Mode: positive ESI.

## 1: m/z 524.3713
# high
524.371 [C26H55NO7P+ precursor] 184.073 [C5H15NO4P+] 104.107 [C5H14NO+]
# mid
506.361 [C26H53NO6P+ loss of H2O] 125.000 [C2H6O4P+] 86.096 [C5H12N+]
# low
341.306 258.110
Annotation: lysophosphatidylcholine; LPC 18:0; C26H54NO7P; [M+H]+. Retention 2.9 min. CE 35.

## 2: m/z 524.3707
# high
524.371 [C26H55NO7P+ precursor] 184.073 [C5H15NO4P+] 104.107 [C5H14NO+]
# mid
506.361 [C26H53NO6P+ loss of H2O] 125.000 [C2H6O4P+] 86.096 [C5H12N+]
# low
447.291 341.306 215.153 71.073
Annotation: [M+H]+ of LPC 18:0, C26H54NO7P (rule-based lipid annotation). Retention 2.8 min. CE 35.

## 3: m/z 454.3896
# high
454.390 [C27H52NO4+ precursor] 85.028 [C4H5O2+]
# low
395.316 325.238 297.206 293.284 275.274 239.149 144.102 [C7H14NO2+] 133.086 121.101 109.101 95.085 89.059 86.060 83.085 70.065 69.070
Annotation: Composition C27H52NO4+; not identified further. Likely class: Fatty Acyls. Retention 2.7 min. CE 35.

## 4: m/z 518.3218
# high
518.321 [C24H50NNaO7P+ precursor] 459.248 [C21H41NaO7P+ loss of C3H9N] 104.107 [C5H14NO+]
# mid
450.179 313.275 [C22H35N+•] 146.981 [C2H5NaO4P+] 113.844 86.096 [C5H12N+]
# low
183.186 133.086 126.141 105.980 86.959
Annotation: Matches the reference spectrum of LPC 16:0: C24H50NO7P, ion [M+Na]+. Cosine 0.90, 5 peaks. Retention 2.5 min. CE 35.

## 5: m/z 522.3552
# high
522.355 [C26H53NO7P+ precursor] 184.073 [C5H15NO4P+] 104.107 [C5H14NO+]
# mid
504.345 [C26H51NO6P+ loss of H2O] 125.000 [C2H6O4P+] 86.096 [C5H12N+]
# low
504.307 445.272 339.289 258.110 163.016
Annotation: lysophosphatidylcholine; LPC 18:1; C26H52NO7P; [M+H]+. Double-bond position and branching are not determined. Retention 2.5 min. CE 35.

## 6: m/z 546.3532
# high
546.353 [C26H54NNaO7P+ precursor] 487.280 [C23H45NaO7P+ loss of C3H9N] 104.107 [C5H14NO+]
# mid
341.305 [C21H41O3+] 146.982 [C2H5NaO4P+] 86.096 [C5H12N+]
# low
511.361 443.253 [C21H41NaO6P+ loss of C5H13NO] 95.085 [C7H11+] 81.070 [C6H9+]
Annotation: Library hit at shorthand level: LPC 18:0 | C26H54NO7P | [M+Na]+. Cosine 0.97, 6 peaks. Retention 2.7 min. CE 35.

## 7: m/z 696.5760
# high
615.496 [C39H67O5+ loss of C2H11NO2]
# mid
597.487 [C39H65O4+ loss of C2H13NO3] 337.272 [C21H37O3+] 133.086 121.101 [C9H13+] 97.101 [C7H13+] 89.060
# low
608.733 481.861 115.993 95.085 [C7H11+]
Annotation: Formula only (level 4): C41H77NO7, [M+H]+. Retention 3.0 min. CE 35.

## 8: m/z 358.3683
# high
358.368 [C22H48NO2+ precursor]
# mid
340.358 [C22H46NO+ loss of H2O] 70.065 [C4H8N+]
# low
338.260 278.903 168.134 101.134 88.075 [C4H10NO+] 75.011 66.998
Annotation: Composition C22H48NO2+; not identified further. Retention 2.9 min. CE 35.
Ranked candidates for C22H44O2 [M+NH4]+: Butyl stearate, CCCCCCCCCCCCCCCCCC(=O)OCCCC, p=0.30 | something else, p=0.70

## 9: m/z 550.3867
# high
550.387 [C28H57NO7P+ precursor] 184.073 [C5H15NO4P+] 104.107 [C5H14NO+]
# mid
532.376 [C28H55NO6P+ loss of H2O] 125.000 [C2H6O4P+] 89.060 86.096 [C5H12N+]
# low
367.322 258.110 177.112 134.089 133.086 87.044 85.101 73.028
Annotation: Lipid: LPC 20:1 (C28H56NO7P, [M+H]+). The chain is known only by its carbons and double bonds. Retention 2.8 min. CE 35.

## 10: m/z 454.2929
# high
313.274 [C19H37O3+ loss of C2H8NO4P]
# mid
358.114 170.876 136.928 89.060 [C4H9O2+] 75.985
Annotation: Lipid: LPE 16:0 (C21H44NO7P, [M+H]+). The spectrum gives chain length, not branching or attachment site. Retention 2.6 min. CE 35.

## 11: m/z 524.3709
# high
184.073 [C5H15NO4P+]
# mid
524.371 [C26H55NO7P+ precursor] 125.000 [C2H6O4P+] 104.107 [C5H14NO+] 86.096 [C5H12N+]
# low
506.359
Annotation: Fragments are those of a lysophosphatidylcholine. Mass fits LPC 18:0, C26H54NO7P, as [M+H]+. Retention 2.7 min. CE 35.

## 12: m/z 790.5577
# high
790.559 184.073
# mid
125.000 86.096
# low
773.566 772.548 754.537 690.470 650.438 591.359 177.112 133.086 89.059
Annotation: Unknown. Retention 3.0 min. CE 35.

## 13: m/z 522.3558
# high
522.355 [C26H53NO7P+ precursor] 184.073 [C5H15NO4P+] 104.107 [C5H14NO+]
# mid
504.345 [C26H51NO6P+ loss of H2O] 125.000 [C2H6O4P+] 86.096 [C5H12N+]
# low
339.290 311.293 258.110 181.794 95.085 89.060
Annotation: Fragments are those of a lysophosphatidylcholine. Mass fits LPC 18:1, C26H52NO7P, as [M+H]+. Retention 2.6 min. CE 35.

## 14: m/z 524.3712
# high
524.371 [C26H55NO7P+ precursor] 184.073 [C5H15NO4P+] 104.107 [C5H14NO+]
# mid
506.360 [C26H53NO6P+ loss of H2O] 125.000 [C2H6O4P+] 86.096 [C5H12N+]
# low
341.306 89.060
Annotation: Fragments are those of a lysophosphatidylcholine. Mass fits LPC 18:0, C26H54NO7P, as [M+H]+. Retention 2.9 min. CE 35.

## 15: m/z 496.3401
# high
496.340 [C24H51NO7P+ precursor] 184.073 [C5H15NO4P+] 104.107 [C5H14NO+]
# mid
478.329 [C24H49NO6P+ loss of H2O] 283.175 125.000 [C2H6O4P+] 86.096 [C5H12N+]
# low
447.492 313.273 297.154 241.217 173.204 163.015 149.023 137.066 133.086 103.039 89.060 85.101 71.073
Annotation: Level 3: LPC 16:0 | C24H50NO7P | [M+H]+. Branching and the place of the chain on the backbone are not determined. Retention 2.6 min. CE 35.

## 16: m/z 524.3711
# high
184.073 [C5H15NO4P+]
# mid
524.371 [C26H55NO7P+ precursor] 125.000 [C2H6O4P+] 86.096 [C5H12N+]
# low
506.360 104.107
Annotation: Composition C26H55NO7P+; not identified further. Retention 2.7 min. CE 35.

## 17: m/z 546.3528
# high
546.353 [C26H54NNaO7P+ precursor] 487.280 [C23H45NaO7P+ loss of C3H9N] 104.107 [C5H14NO+]
# mid
341.305 [C21H41O3+] 146.982 [C2H5NaO4P+] 86.096 [C5H12N+]
# low
487.322 483.389 443.253 [C21H41NaO6P+ loss of C5H13NO] 319.946 261.050 242.847 224.214 219.197
Annotation: Lipid LPC 18:0 (C26H54NO7P, [M+Na]+), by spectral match. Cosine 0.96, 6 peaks. Retention 2.9 min. CE 35.

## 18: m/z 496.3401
# high
496.340 [C24H51NO7P+ precursor] 283.175 184.073 [C5H15NO4P+] 149.023 [C8H5O3+] 133.086 104.107 [C5H14NO+] 89.060
# mid
479.396 478.331 313.275 293.175 241.216 [C15H29O2+] 177.112 125.000 [C2H6O4P+] 103.039 [C4H7O3+] 87.044 [C4H7O2+] 86.096 [C5H12N+] 85.101 [C6H13+] 71.085 [C5H11+] 69.070 [C5H9+]
# low
479.359 416.903 349.094 331.130 321.263 297.155 269.188 239.149 227.201 175.831 167.035 103.076 95.085 83.085 81.070 70.065
Annotation: Composition C24H51NO7P+; not identified further. Retention 2.7 min. CE 35.

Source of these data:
Organism or sample type: Homo sapiens
Instrument: Obitrap ID-X Tribrid
Time: 2-10 days (fresh, pre-placement)
Clinical group: deceased body donor
Method: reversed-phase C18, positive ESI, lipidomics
Material: tibial bone
Decomposition stage: Fresh
Project: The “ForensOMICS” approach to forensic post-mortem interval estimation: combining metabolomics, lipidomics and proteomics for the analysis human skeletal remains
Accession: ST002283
